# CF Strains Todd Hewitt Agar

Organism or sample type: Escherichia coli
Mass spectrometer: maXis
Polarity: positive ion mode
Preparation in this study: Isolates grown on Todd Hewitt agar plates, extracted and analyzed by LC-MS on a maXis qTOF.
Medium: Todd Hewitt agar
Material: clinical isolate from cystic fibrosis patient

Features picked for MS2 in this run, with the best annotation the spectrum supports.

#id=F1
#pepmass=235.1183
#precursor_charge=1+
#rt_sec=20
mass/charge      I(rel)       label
     81.044          17   C4H5N2+
     82.051           5
     82.068           5
     83.061          14   C4H7N2+
     93.045          14   C5H5N2+
    107.061           5
    110.071         100   C5H8N3+
    111.075          10
    112.084           5
    118.086           9
    121.039           4  C6H5N2O+
    132.010           5
    137.072           5
    148.049           5
    149.070           4 C8H9N2O+ (loss of C3H6N2O)
    150.071           5
    154.071           5
    162.102           3 C9H12N3+ (loss of C2H3NO2)
    164.118           6
    166.059           6
    217.109           7 C11H13N4O+ (loss of H2O)
    235.119          19 precursor
Interpretation: Tentative: Cyclo(his-pro) (C11H14N4O2, [M+H]+), O=C1NC(Cc2cnc[nH]2)C(=O)N2CCCC12, or a close isomer. Compound class: Organic acids and derivatives / Carboxylic acids and derivatives.

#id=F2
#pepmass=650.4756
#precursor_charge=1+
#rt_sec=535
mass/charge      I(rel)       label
     81.067          13
     83.084          13
     85.102          18    C6H13+
     95.087          14
    117.086           9
    123.041          15
    123.118          17
    126.137          14
    135.000          13
    137.132          10   C10H17+
    139.153          12
    162.049          10
    165.164          14   C12H21+
    166.092          13
    175.036          11 C3H12O6P+
    175.133          15  C9H19O3+
    229.220          13
    235.148           9   C18H19+
    250.171          12
    285.244          18
    287.003          11
    299.245          10
    299.269          17
    327.234          11
    372.147          11
    406.756          11
    423.266          11
    437.286          14
    509.456         100 C32H61O4+
    510.457          31
    511.472          21 C32H63O4+
    512.456          10
    562.359          10
    635.407          12
    647.456          11
    648.422          10
Interpretation: phosphatidylethanolamine; PE 29:0; C34H68NO8P; [M+H]+.

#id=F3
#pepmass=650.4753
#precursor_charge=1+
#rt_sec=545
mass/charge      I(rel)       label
     85.100           9    C6H13+
     90.927          11
     97.098          10
    137.128          12
    152.148          11
    162.908           9
    201.110          12 C10H17O4+
    211.201          20
    243.233           9
    247.052          10
    254.254          11
    268.819          12
    285.240          12 C17H33O3+
    285.816          11
    287.047          11
    299.255          11 C18H35O3+
    310.999           8
    327.255           9
    360.765           8
    363.371           9
    371.162           9
    398.959          11
    409.776           9
    423.037           9
    426.256          10
    484.143          12
    508.468          10 C32H62NO3+
    509.451         100 C32H61O4+
    509.553          10
    510.457          41
    511.480          16
    549.486           9
    551.506           8
    582.882           8
    646.429          10
    648.461           8
Interpretation: PE 29:0, C34H68NO8P, [M+H]+; phosphatidylethanolamine by its class-specific fragments.

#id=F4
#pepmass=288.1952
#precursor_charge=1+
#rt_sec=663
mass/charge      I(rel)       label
     75.980           6
     93.064           7
     95.089           6
    101.874           7
    113.139           6
    118.080           6
    128.891           6
    130.067           9
    133.050           6
    146.061          25   C9H8NO+
    147.068          35
    148.071           7
    158.090           6
    159.059           6
    162.052           7
    162.077           8
    163.149           8
    164.842           6
    174.051           7
    174.078           8
    175.062         100
    176.068          38
    186.057          42
    186.081           7
    187.056          10
    188.070          28 C11H10NO2+
    189.078           6
    190.104           8
    200.074           9
    200.106          12 C13H14NO+ (loss of C5H12O)
    201.951           7
    202.088          12
    205.105           6
    214.116           7
    286.179          12
    288.197          69 precursor
Interpretation: Ion formula C18H26NO2+; adduct and structure open. Likely class: Quinolines and derivatives. Estimated probability 0.97.
